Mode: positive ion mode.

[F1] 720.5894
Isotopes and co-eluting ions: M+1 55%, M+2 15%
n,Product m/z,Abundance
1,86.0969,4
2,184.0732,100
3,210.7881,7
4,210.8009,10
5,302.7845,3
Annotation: Level 3: PC O-32:0 | C40H82NO7P | [M+H]+. tR 14.1 min. Collision energy 30.
Assigned peaks: 86.0969 C5H12N+ | 184.0732 C5H15NO4P+

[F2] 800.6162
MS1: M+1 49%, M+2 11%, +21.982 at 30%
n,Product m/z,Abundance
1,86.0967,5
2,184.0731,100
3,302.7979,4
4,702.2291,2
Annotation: Ion formula C45H87NO8P+; adduct and structure open. Confidence 1.00. tR 14.1 min. Collision energy 30.
Assigned peaks: 86.0967 C5H12N+ | 184.0731 C5H15NO4P+

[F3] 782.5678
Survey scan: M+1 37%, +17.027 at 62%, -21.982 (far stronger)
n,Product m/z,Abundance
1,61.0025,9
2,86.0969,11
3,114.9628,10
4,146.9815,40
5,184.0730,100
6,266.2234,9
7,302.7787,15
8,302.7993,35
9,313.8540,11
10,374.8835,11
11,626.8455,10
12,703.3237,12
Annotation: Ion formula C42H82NNaO8P+; adduct and structure open. This ion alone may not settle the call. Confidence 0.90. tR 14.1 min. Collision energy 30.
Assigned peaks: 86.0969 C5H12N+ | 146.9815 C2H5NaO4P+

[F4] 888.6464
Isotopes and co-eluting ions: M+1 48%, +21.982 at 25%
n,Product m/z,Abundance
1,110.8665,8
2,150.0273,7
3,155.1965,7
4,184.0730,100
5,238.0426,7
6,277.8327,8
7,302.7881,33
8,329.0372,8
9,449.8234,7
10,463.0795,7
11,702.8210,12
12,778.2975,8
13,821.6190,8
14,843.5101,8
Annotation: PC 44:7, C52H90NO8P, [M+H]+; phosphatidylcholine by its class-specific fragments. Sum composition; the individual chains are not resolved. tR 14.1 min. Collision energy 30.
Assigned peaks: 184.0730 C5H15NO4P+

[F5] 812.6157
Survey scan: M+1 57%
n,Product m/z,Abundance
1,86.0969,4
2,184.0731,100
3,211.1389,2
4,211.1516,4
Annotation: PC 38:3, C46H86NO8P, [M+H]+; phosphatidylcholine by its class-specific fragments. tR 14.1 min. Collision energy 30.
Assigned peaks: 184.0731 C5H15NO4P+

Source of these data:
MS platform: Thermo Q Exactive HF-X Orbitrap
Method: data-dependent MS2, positive mode
Run type: pooled QC
This injection: material: Hep3B Cells; chromatography: Reversed phase; Thermo Accucore C30 (150 x 2.1mm,2.6um)
Data set: Hep3B PNPLA3 wild type and PNPLA3(I148M) lipidomics
